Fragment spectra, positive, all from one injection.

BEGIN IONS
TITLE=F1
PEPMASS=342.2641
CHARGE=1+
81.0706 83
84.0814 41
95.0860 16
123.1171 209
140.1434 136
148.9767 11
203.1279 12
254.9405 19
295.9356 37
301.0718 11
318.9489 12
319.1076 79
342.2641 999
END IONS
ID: The ion is C19H36NO4+. Class: Fatty Acyls. Retention 3.4 min.
Annotated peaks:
342.2641: C19H36NO4+ precursor
203.1279: C10H19O4+
140.1434: C9H18N+
123.1171: C9H15+
95.0860: C7H11+
84.0814: C5H10N+
81.0706: C6H9+

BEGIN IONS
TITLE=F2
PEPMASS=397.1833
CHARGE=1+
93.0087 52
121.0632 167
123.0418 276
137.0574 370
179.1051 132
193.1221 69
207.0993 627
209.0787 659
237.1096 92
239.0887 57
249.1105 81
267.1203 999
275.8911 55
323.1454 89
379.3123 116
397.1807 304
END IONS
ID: Likely formula C18H30O8 ([M+Na]+, ion C18H30NaO8+). Retention 3.5 min.
Annotated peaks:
397.1807: C18H30NaO8+ precursor
267.1203: C12H20NaO5+
249.1105: C12H18NaO4+
237.1096: C11H18NaO4+
209.0787: C9H14NaO4+
207.0993: C10H16NaO3+
193.1221: C12H17O2+
179.1051: C9H16NaO2+
137.0574: C6H10NaO2+
123.0418: C5H8NaO2+
121.0632: C6H10NaO+

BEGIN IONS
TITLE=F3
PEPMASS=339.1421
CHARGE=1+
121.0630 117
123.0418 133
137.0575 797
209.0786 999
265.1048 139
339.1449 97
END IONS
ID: Likely formula C15H24O7 ([M+Na]+, ion C15H24NaO7+). Retention 3.7 min.
Annotated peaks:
339.1449: C15H24NaO7+ precursor
265.1048: C12H18NaO5+
209.0786: C9H14NaO4+
137.0575: C6H10NaO2+
123.0418: C5H8NaO2+
121.0630: C6H10NaO+

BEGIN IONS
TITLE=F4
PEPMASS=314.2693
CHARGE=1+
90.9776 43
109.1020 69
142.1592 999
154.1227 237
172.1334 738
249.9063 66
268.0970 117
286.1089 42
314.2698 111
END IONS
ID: The ion is C18H36NO3+. Retention 4.0 min.
Annotated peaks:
314.2698: C18H36NO3+ precursor
172.1334: C9H18NO2+
154.1227: C9H16NO+
142.1592: C9H20N+
109.1020: C8H13+

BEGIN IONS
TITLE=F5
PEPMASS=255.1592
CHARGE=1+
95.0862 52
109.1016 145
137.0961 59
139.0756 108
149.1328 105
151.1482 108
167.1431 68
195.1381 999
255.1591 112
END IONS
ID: The ion is C14H23O4+. Retention 4.3 min.
Annotated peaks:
255.1591: C14H23O4+ precursor
195.1381: C12H19O2+
167.1431: C11H19O+
151.1482: C11H19+
149.1328: C11H17+
139.0756: C8H11O2+
137.0961: C9H13O+
109.1016: C8H13+
95.0862: C7H11+

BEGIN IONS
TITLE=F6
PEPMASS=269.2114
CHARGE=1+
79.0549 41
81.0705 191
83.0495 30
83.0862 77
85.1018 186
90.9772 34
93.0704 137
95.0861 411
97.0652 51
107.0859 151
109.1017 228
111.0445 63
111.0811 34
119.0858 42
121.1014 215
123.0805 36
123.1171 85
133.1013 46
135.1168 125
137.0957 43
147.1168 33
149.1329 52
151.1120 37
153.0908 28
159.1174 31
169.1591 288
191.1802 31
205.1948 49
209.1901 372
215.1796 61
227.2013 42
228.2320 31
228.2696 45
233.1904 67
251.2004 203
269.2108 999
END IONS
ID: The ion is C16H29O3+. Retention 5.1 min.
Annotated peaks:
269.2108: C16H29O3+ precursor
251.2004: C16H27O2+
233.1904: C16H25O+
227.2013: C14H27O2+
215.1796: C16H23+
209.1901: C14H25O+
191.1802: C14H23+
169.1591: C11H21O+
153.0908: C9H13O2+
151.1120: C10H15O+
149.1329: C11H17+
147.1168: C11H15+
137.0957: C9H13O+
135.1168: C10H15+
133.1013: C10H13+
123.1171: C9H15+
123.0805: C8H11O+
121.1014: C9H13+
119.0858: C9H11+
111.0811: C7H11O+
111.0445: C6H7O2+
109.1017: C8H13+
107.0859: C8H11+
97.0652: C6H9O+
95.0861: C7H11+
93.0704: C7H9+
85.1018: C6H13+
83.0862: C6H11+
83.0495: C5H7O+
81.0705: C6H9+
79.0549: C6H7+

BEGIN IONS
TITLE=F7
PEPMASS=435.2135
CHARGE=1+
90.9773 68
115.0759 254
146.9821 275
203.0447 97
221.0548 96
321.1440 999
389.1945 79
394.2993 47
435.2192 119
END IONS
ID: Likely formula C18H37O8P ([M+Na]+, ion C18H37NaO8P+). Class: Organic phosphoric acids and derivatives. Retention 5.2 min.
Ranked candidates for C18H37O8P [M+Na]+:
bis(2-butoxyethyl) 2-(4-oxobutoxy)ethyl phosphate, CCCCOCCOP(=O)(OCCOCCCC)OCCOCCCC=O 0.11
CCCCOCCOP(=O)(OCCOCCCC)OCCOC(=O)CCC (in silico) 0.08
CCCCOCCOP(=O)(OCCOCCCC)OCCOC(=O)C(C)C (in silico) 0.03
something else 0.78
Annotated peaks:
321.1440: C12H27NaO6P+
221.0548: C6H15NaO5P+
203.0447: C6H13NaO4P+
146.9821: C2H5NaO4P+
115.0759: C6H11O2+

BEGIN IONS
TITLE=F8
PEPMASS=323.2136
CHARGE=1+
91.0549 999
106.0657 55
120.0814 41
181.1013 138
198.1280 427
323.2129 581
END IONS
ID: Likely formula C21H26N2O ([M+H]+, ion C21H27N2O+). Class: Benzene and substituted derivatives. Retention 5.2 min.
Ranked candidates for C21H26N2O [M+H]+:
3-Cyclohexyl-1,1-dibenzylurea, O=C(NC1CCCCC1)N(Cc1ccccc1)Cc1ccccc1 0.35
something else 0.65
Annotated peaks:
323.2129: C21H27N2O+ precursor
198.1280: C14H16N+
181.1013: C14H13+
120.0814: C8H10N+
106.0657: C7H8N+
91.0549: C7H7+

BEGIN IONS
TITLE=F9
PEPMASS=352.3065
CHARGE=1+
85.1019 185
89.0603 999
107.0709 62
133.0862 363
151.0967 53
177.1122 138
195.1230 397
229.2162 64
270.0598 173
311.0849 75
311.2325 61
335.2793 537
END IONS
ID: Likely formula C18H38O5 ([M+NH4]+, ion C18H42NO5+). Class: Organooxygen compounds. Retention 5.2 min.
Ranked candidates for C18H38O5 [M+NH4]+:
2-[2-[2-(2-decoxyethoxy)ethoxy]ethoxy]ethanol, CCCCCCCCCCOCCOCCOCCOCCO 0.37
2-[2-[2-[2-(8-methylnonoxy)ethoxy]ethoxy]ethoxy]ethanol, CC(C)CCCCCCCOCCOCCOCCOCCO 0.05
something else 0.58
Annotated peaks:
335.2793: C18H39O5+
195.1230: C8H19O5+
151.0967: C6H15O4+
107.0709: C4H11O3+
85.1019: C6H13+

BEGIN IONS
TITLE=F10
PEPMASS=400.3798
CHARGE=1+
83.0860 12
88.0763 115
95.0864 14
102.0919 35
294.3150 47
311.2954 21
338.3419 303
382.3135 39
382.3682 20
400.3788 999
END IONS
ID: Likely formula C24H49NO3 ([M+H]+, ion C24H50NO3+). Retention 5.2 min.
Ranked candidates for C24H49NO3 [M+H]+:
CCCCCCCCC=CCCCCCCCCN(CCO)CCOCCO 0.46
something else 0.54
Annotated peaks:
400.3788: C24H50NO3+ precursor
382.3682: C24H48NO2+
338.3419: C22H44NO+
311.2954: C20H39O2+
102.0919: C5H12NO+
95.0864: C7H11+
88.0763: C4H10NO+
83.0860: C6H11+

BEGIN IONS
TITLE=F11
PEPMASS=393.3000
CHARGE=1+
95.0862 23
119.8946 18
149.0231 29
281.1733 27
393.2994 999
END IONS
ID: The ion is C24H41O4+. Retention 5.4 min.
Ranked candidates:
Stearolac, CCCCCCCCCCCCCCCCCC(=O)OC(C)C(=O)OC(C)C(=O)O as [M+H-2H2O]+ 0.30
12,12-diethoxydodec-1-enoxymethoxymethylbenzene, CCOC(CCCCCCCCCC=COCOCc1ccccc1)OCC as [M+H]+ 0.04
something else 0.66
Annotated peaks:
393.2994: C24H41O4+ precursor
149.0231: C8H5O3+
95.0862: C7H11+

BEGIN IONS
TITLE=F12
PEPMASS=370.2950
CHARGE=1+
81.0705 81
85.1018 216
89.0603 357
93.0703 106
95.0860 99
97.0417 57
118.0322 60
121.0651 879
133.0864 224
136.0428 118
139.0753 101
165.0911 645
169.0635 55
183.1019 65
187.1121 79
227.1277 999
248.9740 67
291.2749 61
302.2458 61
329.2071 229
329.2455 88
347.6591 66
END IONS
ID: Likely formula C21H36O4 ([M+NH4]+, ion C21H40NO4+). Class: Phenol ethers. Retention 5.5 min.
Ranked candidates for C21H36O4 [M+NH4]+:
CCCCCCC(C)(C)c1ccc(OCCOCCOCCO)cc1 0.29
something else 0.71
Annotated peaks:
227.1277: C12H19O4+
187.1121: C13H15O+
183.1019: C10H15O3+
165.0911: C10H13O2+
139.0753: C8H11O2+
121.0651: C8H9O+
95.0860: C7H11+
93.0703: C7H9+
85.1018: C6H13+
81.0705: C6H9+

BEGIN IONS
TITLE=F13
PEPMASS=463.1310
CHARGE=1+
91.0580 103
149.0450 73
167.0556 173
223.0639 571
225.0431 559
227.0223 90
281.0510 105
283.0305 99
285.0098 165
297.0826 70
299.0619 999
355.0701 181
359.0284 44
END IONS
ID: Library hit: CC1CN(c2ccc(OC(F)(F)F)cc2)CC(C)N1S(=O)(=O)c1cccc2c1CC(C(=O)O)C2; C23H25F3N2O5S; [M+H-2H2O]+. Retention 5.6 min.
Annotated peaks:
355.0701: C19H10F3N2O2+
299.0619: C16H13NO3S+•
297.0826: C20H10FN2+
281.0510: C16H11NO2S+•
91.0580: C4H11S+

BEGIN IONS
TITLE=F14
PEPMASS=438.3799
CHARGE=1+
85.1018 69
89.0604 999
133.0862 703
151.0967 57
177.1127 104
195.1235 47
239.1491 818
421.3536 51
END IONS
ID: Likely formula C23H48O6 ([M+NH4]+, ion C23H52NO6+). Class: Organooxygen compounds. Retention 5.6 min.
Ranked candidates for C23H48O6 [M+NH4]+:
2-[2-[2-[2-(2-tridecoxyethoxy)ethoxy]ethoxy]ethoxy]ethanol, CCCCCCCCCCCCCOCCOCCOCCOCCOCCO 0.22
CCCCCCCCCCCC(C)OCCOCCOCCOCCOCCO (in silico) 0.05
something else 0.73
Annotated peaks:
421.3536: C23H49O6+
239.1491: C10H23O6+
195.1235: C8H19O5+
151.0967: C6H15O4+
85.1018: C6H13+

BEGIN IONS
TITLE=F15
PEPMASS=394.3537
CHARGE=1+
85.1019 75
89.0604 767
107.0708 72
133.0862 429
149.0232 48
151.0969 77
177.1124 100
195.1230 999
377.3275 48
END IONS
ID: Likely formula C21H44O5 ([M+NH4]+, ion C21H48NO5+). Class: Organooxygen compounds. Retention 5.6 min.
Ranked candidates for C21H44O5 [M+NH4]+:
2-[2-[2-(2-tridecoxyethoxy)ethoxy]ethoxy]ethanol, CCCCCCCCCCCCCOCCOCCOCCOCCO 0.13
2-[2-[2-(2-tridecan-7-yloxyethoxy)ethoxy]ethoxy]ethanol, CCCCCCC(CCCCCC)OCCOCCOCCOCCO 0.06
CCCCCCCCCCCC(C)OCCOCCOCCOCCO (in silico) 0.04
something else 0.77
Annotated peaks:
377.3275: C21H45O5+
195.1230: C8H19O5+
151.0969: C6H15O4+
107.0708: C4H11O3+
85.1019: C6H13+

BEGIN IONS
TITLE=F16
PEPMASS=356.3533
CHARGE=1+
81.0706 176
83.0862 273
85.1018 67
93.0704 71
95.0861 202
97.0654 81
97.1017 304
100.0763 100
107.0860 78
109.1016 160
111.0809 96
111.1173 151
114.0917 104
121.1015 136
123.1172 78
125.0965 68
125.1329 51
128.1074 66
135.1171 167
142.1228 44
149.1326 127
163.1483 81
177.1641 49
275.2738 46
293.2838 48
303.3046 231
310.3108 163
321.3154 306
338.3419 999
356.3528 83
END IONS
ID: The ion is C22H46NO2+. Class: Fatty Acyls. Retention 5.6 min.
Annotated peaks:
356.3528: C22H46NO2+ precursor
338.3419: C22H44NO+
321.3154: C22H41O+
310.3108: C20H40NO+
303.3046: C22H39+
293.2838: C20H37O+
275.2738: C20H35+
177.1641: C13H21+
163.1483: C12H19+
149.1326: C11H17+
142.1228: C8H16NO+
135.1171: C10H15+
128.1074: C7H14NO+
125.1329: C9H17+
125.0965: C8H13O+
123.1172: C9H15+
121.1015: C9H13+
114.0917: C6H12NO+
111.1173: C8H15+
111.0809: C7H11O+
109.1016: C8H13+
107.0860: C8H11+
100.0763: C5H10NO+
97.1017: C7H13+
97.0654: C6H9O+
95.0861: C7H11+
93.0704: C7H9+
85.1018: C6H13+
83.0862: C6H11+
81.0706: C6H9+

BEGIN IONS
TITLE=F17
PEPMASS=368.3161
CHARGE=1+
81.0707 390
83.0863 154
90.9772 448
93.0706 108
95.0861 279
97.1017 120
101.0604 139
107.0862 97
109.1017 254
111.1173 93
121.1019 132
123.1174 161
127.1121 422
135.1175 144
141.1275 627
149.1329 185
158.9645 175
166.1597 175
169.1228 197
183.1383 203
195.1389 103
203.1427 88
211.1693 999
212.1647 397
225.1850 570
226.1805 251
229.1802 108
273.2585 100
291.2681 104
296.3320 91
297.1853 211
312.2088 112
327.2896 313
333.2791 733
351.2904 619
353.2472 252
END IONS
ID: The ion is C22H42NO3+. Retention 5.7 min.
Annotated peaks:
351.2904: C22H39O3+
333.2791: C22H37O2+
327.2896: C20H39O3+
296.3320: C20H42N+
291.2681: C20H35O+
273.2585: C20H33+
229.1802: C13H25O3+
226.1805: C13H24NO2+
225.1850: C14H25O2+
212.1647: C12H22NO2+
211.1693: C13H23O2+
195.1389: C12H19O2+
183.1383: C11H19O2+
169.1228: C10H17O2+
166.1597: C11H20N+
149.1329: C11H17+
141.1275: C9H17O+
135.1175: C10H15+
127.1121: C8H15O+
123.1174: C9H15+
121.1019: C9H13+
111.1173: C8H15+
109.1017: C8H13+
107.0862: C8H11+
101.0604: C5H9O2+
97.1017: C7H13+
95.0861: C7H11+
93.0706: C7H9+
83.0863: C6H11+
81.0707: C6H9+

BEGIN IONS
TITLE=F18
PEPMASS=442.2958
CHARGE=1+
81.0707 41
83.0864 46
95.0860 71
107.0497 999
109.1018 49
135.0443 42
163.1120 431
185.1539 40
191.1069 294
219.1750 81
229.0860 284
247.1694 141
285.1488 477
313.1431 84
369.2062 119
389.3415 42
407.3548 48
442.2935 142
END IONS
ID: Likely formula C27H36O4 ([M+NH4]+, ion C27H40NO4+). Retention 5.7 min.
Annotated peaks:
442.2935: C27H40NO4+ precursor
369.2062: C23H29O4+
285.1488: C18H21O3+
247.1694: C16H23O2+
229.0860: C14H13O3+
219.1750: C15H23O+
191.1069: C12H15O2+
185.1539: C11H21O2+
163.1120: C11H15O+
135.0443: C8H7O2+
109.1018: C8H13+
107.0497: C7H7O+
95.0860: C7H11+
83.0864: C6H11+
81.0707: C6H9+

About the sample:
Mass spectrometer: Q Exactive
Study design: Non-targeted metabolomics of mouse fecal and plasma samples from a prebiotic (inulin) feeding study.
Sample: run type: blank
Project: Plasma and Fecal Samples
